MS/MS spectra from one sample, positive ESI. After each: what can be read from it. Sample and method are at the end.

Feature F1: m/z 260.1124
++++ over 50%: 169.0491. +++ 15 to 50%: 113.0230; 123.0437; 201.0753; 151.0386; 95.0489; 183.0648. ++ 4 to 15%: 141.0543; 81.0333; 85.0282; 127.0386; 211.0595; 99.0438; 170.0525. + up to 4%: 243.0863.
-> Ion formula C11H18NO6+; adduct and structure open. Retention 3.4 min.
Peak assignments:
  211.0595: C10H11O5+ (loss of CH7NO)
  201.0753: C9H13O5+ (loss of C2H5NO)
  183.0648: C9H11O4+ (loss of C2H7NO2)
  169.0491: C8H9O4+ (loss of C3H9NO2)
  151.0386: C8H7O3+
  141.0543: C7H9O3+
  127.0386: C6H7O3+
  123.0437: C7H7O2+
  113.0230: C5H5O3+
  99.0438: C5H7O2+
  95.0489: C6H7O+
  85.0282: C4H5O2+
  81.0333: C5H5O+

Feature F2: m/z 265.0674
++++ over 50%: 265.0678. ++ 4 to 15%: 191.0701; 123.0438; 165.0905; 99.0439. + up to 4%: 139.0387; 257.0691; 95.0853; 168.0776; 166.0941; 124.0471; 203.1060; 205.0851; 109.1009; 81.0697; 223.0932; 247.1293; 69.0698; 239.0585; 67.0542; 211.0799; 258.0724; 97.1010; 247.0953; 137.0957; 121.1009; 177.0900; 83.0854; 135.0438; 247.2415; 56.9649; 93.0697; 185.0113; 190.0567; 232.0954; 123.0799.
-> Ion C11H14NaO6+, likely [M+Na]+ of C11H14O6; structure open. This ion alone may not settle the call. Retention 3.4 min.
Peak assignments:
  265.0678: C11H14NaO6+ (precursor)
  191.0701: C11H11O3+ (loss of H3NaO3)
  168.0776: C9H12O3+•
  139.0387: C7H7O3+
  137.0957: C9H13O+
  135.0438: C8H7O2+
  123.0799: C8H11O+
  123.0438: C7H7O2+
  109.1009: C8H13+
  99.0439: C5H7O2+
  97.1010: C7H13+
  95.0853: C7H11+
  93.0697: C7H9+
  83.0854: C6H11+
  81.0697: C6H9+
  69.0698: C5H9+
  67.0542: C5H7+

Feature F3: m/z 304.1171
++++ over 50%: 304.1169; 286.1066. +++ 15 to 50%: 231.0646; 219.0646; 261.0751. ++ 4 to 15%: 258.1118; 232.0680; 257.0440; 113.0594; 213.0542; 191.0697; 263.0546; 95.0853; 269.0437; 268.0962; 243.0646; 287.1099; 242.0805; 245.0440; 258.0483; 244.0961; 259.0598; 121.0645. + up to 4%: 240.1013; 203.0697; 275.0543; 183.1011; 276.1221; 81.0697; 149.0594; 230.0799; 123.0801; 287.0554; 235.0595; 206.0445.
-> Ion C16H18NO5+, likely [M+H]+ of C16H17NO5; structure open. Retention 3.6 min.
Peak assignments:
  304.1169: C16H18NO5+ (precursor)
  286.1066: C16H16NO4+ (loss of H2O)
  276.1221: C15H18NO4+ (loss of CO)
  268.0962: C16H14NO3+ (loss of 2 H2O)
  261.0751: C14H13O5+ (loss of C2H5N)
  259.0598: C14H11O5+ (loss of C2H7N)
  258.1118: C15H16NO3+ (loss of CH2O2)
  245.0440: C13H9O5+ (loss of C3H9N)
  244.0961: C14H14NO3+ (loss of C2H4O2)
  243.0646: C14H11O4+ (loss of C2H7NO)
  242.0805: C14H12NO3+ (loss of C2H6O2)
  240.1013: C15H14NO2+ (loss of CH2O2 + H2O)
  231.0646: C13H11O4+ (loss of C3H7NO)
  219.0646: C12H11O4+ (loss of C4H7NO)
  213.0542: C13H9O3+ (loss of C3H9NO2)
  203.0697: C12H11O3+
  191.0697: C11H11O3+
  183.1011: C10H15O3+
  121.0645: C8H9O+
  113.0594: C6H9O2+
  95.0853: C7H11+
  81.0697: C6H9+

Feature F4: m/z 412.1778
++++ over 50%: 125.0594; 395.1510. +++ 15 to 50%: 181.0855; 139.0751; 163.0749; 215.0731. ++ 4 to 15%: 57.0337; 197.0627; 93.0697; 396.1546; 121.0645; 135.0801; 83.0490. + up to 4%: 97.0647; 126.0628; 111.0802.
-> Ion C20H30NO6S+, likely [M+NH4]+ of C20H26O6S; structure open. Retention 3.7 min.
Peak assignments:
  395.1510: C20H27O6S+ (loss of NH3)
  215.0731: C10H15O3S+
  197.0627: C10H13O2S+
  181.0855: C10H13O3+
  163.0749: C10H11O2+
  139.0751: C8H11O2+
  135.0801: C9H11O+
  125.0594: C7H9O2+
  121.0645: C8H9O+
  93.0697: C7H9+
  83.0490: C5H7O+
  57.0337: C3H5O+

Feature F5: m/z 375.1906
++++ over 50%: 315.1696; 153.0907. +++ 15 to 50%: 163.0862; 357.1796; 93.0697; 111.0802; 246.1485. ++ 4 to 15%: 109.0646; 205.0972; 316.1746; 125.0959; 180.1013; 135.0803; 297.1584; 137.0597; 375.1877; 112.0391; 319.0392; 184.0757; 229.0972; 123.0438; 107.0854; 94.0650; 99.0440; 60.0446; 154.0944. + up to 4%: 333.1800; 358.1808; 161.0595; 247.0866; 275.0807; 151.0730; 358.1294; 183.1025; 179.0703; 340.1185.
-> Ion C20H27N2O5+, likely [M+H]+ of C20H26N2O5; structure open. Retention 3.8 min.
Peak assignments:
  375.1877: C20H27N2O5+ (precursor)
  357.1796: C20H25N2O4+ (loss of H2O)
  315.1696: C18H23N2O3+ (loss of C2H4O2)
  297.1584: C18H21N2O2+ (loss of C2H6O3)
  246.1485: C15H20NO2+
  229.0972: C13H13N2O2+
  205.0972: C11H13N2O2+
  184.0757: C12H10NO+
  180.1013: C10H14NO2+
  163.0862: C9H11N2O+
  153.0907: C9H13O2+
  137.0597: C8H9O2+
  135.0803: C9H11O+
  125.0959: C8H13O+
  123.0438: C7H7O2+
  112.0391: C5H6NO2+
  111.0802: C7H11O+
  109.0646: C7H9O+
  107.0854: C8H11+
  99.0440: C5H7O2+
  94.0650: C6H8N+
  93.0697: C7H9+
  60.0446: C2H6NO+

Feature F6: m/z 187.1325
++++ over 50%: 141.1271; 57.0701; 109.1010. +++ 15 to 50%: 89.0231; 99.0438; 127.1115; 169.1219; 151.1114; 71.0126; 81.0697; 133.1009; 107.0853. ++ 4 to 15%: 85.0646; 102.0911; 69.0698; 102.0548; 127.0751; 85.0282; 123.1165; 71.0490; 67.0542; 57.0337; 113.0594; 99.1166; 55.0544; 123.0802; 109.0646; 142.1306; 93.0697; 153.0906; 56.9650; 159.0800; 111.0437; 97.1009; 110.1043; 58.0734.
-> Ion C10H19O3+, likely [M+H]+ of C10H18O3; structure open. Retention 3.8 min.
Peak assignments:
  169.1219: C10H17O2+ (loss of H2O)
  153.0906: C9H13O2+ (loss of CH6O)
  151.1114: C10H15O+ (loss of 2 H2O)
  141.1271: C9H17O+ (loss of CH2O2)
  133.1009: C10H13+ (loss of 3 H2O)
  127.1115: C8H15O+ (loss of C2H4O2)
  127.0751: C7H11O2+ (loss of C3H8O)
  123.1165: C9H15+ (loss of CH2O2 + H2O)
  123.0802: C8H11O+ (loss of C2H8O2)
  113.0594: C6H9O2+ (loss of C4H10O)
  109.1010: C8H13+ (loss of C2H6O3)
  109.0646: C7H9O+ (loss of C3H10O2)
  107.0853: C8H11+ (loss of C2H8O3)
  99.1166: C7H15+ (loss of C3H4O3)
  99.0438: C5H7O2+ (loss of C5H12O)
  97.1009: C7H13+ (loss of C3H6O3)
  93.0697: C7H9+ (loss of C3H10O3)
  89.0231: C3H5O3+ (loss of C7H14)
  85.0646: C5H9O+
  85.0282: C4H5O2+
  81.0697: C6H9+
  71.0490: C4H7O+
  71.0126: C3H3O2+
  69.0698: C5H9+
  67.0542: C5H7+
  57.0701: C4H9+
  57.0337: C3H5O+
  55.0544: C4H7+

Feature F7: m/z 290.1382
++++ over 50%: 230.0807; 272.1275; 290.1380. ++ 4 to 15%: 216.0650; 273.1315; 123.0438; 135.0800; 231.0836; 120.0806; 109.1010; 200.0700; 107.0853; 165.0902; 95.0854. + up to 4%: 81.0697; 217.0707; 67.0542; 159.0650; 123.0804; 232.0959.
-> Ion C16H20NO4+, likely [M+H]+ of C16H19NO4; structure open. Retention 3.8 min.
Peak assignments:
  290.1380: C16H20NO4+ (precursor)
  272.1275: C16H18NO3+ (loss of H2O)
  230.0807: C13H12NO3+ (loss of C3H8O)
  216.0650: C12H10NO3+ (loss of C4H10O)
  200.0700: C12H10NO2+ (loss of C4H10O2)
  165.0902: C10H13O2+
  135.0800: C9H11O+
  123.0438: C7H7O2+
  120.0806: C8H10N+
  109.1010: C8H13+
  107.0853: C8H11+
  95.0854: C7H11+
Chance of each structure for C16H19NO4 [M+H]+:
  COc1c2c(nc3c(OC)cccc13)OC(C)(C)C(O)C2, p=8%
  COc1cccc2c(=O)c3c(n(C)c12)OC(C)(C)C(O)C3, p=6%
  Balfourodine, COc1cccc2c(=O)c3c(n(C)c12)OC(C(C)(C)O)C3, p=3%
  none of these, p=83%

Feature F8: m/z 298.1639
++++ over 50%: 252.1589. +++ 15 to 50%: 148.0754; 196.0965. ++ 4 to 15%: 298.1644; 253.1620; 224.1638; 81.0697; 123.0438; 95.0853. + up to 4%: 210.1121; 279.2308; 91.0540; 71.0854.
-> Ion C15H24NO5+, likely [M+H]+ of C15H23NO5; structure open. Retention 3.9 min.
Peak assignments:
  298.1644: C15H24NO5+ (precursor)
  252.1589: C14H22NO3+ (loss of CH2O2)
  224.1638: C13H22NO2+ (loss of C2H2O3)
  196.0965: C10H14NO3+
  148.0754: C9H10NO+
  123.0438: C7H7O2+
  95.0853: C7H11+
  81.0697: C6H9+

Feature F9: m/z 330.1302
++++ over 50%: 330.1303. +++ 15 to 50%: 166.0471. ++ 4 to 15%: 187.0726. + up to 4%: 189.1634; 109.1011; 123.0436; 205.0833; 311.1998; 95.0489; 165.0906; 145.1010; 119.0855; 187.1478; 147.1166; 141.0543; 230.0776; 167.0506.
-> Ion C16H21NNaO5+, likely [M+Na]+ of C16H21NO5; structure open. Retention 3.9 min.
Peak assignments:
  330.1303: C16H21NNaO5+ (precursor)
  205.0833: C10H14NaO3+
  189.1634: C14H21+
  187.1478: C14H19+
  187.0726: C10H12NaO2+
  166.0471: C6H9NNaO3+
  165.0906: C10H13O2+
  147.1166: C11H15+
  145.1010: C11H13+
  141.0543: C7H9O3+
  123.0436: C7H7O2+
  119.0855: C9H11+
  109.1011: C8H13+
  95.0489: C6H7O+

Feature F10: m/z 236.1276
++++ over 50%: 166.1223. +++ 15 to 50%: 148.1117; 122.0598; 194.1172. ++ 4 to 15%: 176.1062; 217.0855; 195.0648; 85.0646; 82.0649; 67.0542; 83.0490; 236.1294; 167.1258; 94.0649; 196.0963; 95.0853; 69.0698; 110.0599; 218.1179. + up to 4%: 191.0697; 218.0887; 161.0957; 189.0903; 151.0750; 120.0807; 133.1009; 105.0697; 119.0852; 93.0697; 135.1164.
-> Ion formula C13H18NO3+; adduct and structure open. Retention 3.9 min.
Peak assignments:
  236.1294: C13H18NO3+ (precursor)
  218.1179: C13H16NO2+ (loss of H2O)
  196.0963: C10H14NO3+ (loss of C3H4)
  194.1172: C11H16NO2+ (loss of C2H2O)
  176.1062: C11H14NO+ (loss of C2H4O2)
  166.1223: C10H16NO+ (loss of C3H2O2)
  148.1117: C10H14N+ (loss of C3H4O3)
  122.0598: C7H8NO+
  110.0599: C6H8NO+
  95.0853: C7H11+
  94.0649: C6H8N+
  85.0646: C5H9O+
  83.0490: C5H7O+
  82.0649: C5H8N+
  69.0698: C5H9+
  67.0542: C5H7+

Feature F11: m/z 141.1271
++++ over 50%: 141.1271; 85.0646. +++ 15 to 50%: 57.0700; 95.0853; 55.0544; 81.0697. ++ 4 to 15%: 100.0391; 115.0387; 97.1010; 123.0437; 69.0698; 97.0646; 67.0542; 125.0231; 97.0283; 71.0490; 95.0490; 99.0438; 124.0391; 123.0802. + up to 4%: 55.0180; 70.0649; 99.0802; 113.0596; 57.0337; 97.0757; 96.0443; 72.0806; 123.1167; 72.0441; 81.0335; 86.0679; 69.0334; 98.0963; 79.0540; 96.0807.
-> Ion formula C9H17O+; adduct and structure open. Retention 4.0 min.
Peak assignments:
  141.1271: C9H17O+ (precursor)
  123.1167: C9H15+ (loss of H2O)
  99.0802: C6H11O+ (loss of C3H6)
  97.1010: C7H13+ (loss of C2H4O)
  97.0646: C6H9O+ (loss of C3H8)
  95.0853: C7H11+ (loss of C2H6O)
  85.0646: C5H9O+ (loss of C4H8)
  81.0697: C6H9+ (loss of C3H8O)
  71.0490: C4H7O+ (loss of C5H10)
  69.0698: C5H9+ (loss of C4H8O)
  69.0334: C4H5O+ (loss of C5H12)
  67.0542: C5H7+ (loss of C4H10O)
  57.0700: C4H9+ (loss of C5H8O)
  57.0337: C3H5O+ (loss of C6H12)
  55.0544: C4H7+ (loss of C5H10O)
  55.0180: C3H3O+ (loss of C6H14)

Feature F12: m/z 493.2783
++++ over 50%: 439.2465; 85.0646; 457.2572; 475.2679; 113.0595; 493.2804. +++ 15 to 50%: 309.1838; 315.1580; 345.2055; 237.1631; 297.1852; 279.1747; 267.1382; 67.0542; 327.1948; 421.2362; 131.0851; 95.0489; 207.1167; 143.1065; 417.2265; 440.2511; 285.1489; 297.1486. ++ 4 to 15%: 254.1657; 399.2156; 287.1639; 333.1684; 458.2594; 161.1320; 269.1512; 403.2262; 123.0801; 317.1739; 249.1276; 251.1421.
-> Ion formula C27H41O8+; adduct and structure open. Retention 4.0 min.
Peak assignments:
  493.2804: C27H41O8+ (precursor)
  475.2679: C27H39O7+ (loss of H2O)
  457.2572: C27H37O6+ (loss of 2 H2O)
  439.2465: C27H35O5+ (loss of 3 H2O)
  421.2362: C27H33O4+ (loss of H8O4)
  417.2265: C24H33O6+ (loss of C3H8O2)
  403.2262: C27H31O3+ (loss of H10O5)
  399.2156: C24H31O5+ (loss of C3H10O3)
  345.2055: C21H29O4+
  333.1684: C19H25O5+
  327.1948: C21H27O3+
  317.1739: C19H25O4+
  315.1580: C19H23O4+
  297.1852: C20H25O2+
  287.1639: C18H23O3+
  285.1489: C18H21O3+
  267.1382: C18H19O2+
  254.1657: C18H22O+•
  251.1421: C18H19O+
  249.1276: C18H17O+
  237.1631: C18H21+
  207.1167: C16H15+
  161.1320: C12H17+
  143.1065: C8H15O2+
  131.0851: C10H11+
  123.0801: C8H11O+
  113.0595: C6H9O2+
  95.0489: C6H7O+
  85.0646: C5H9O+
  67.0542: C5H7+

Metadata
Organism: Alternaria
Acquired on: Q Exactive
Study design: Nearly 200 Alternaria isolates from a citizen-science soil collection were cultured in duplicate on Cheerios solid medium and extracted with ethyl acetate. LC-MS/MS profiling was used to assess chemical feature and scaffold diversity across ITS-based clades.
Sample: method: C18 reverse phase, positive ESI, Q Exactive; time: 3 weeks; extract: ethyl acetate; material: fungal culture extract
Study: Chemical and Genetic Fungal Diversity
MassIVE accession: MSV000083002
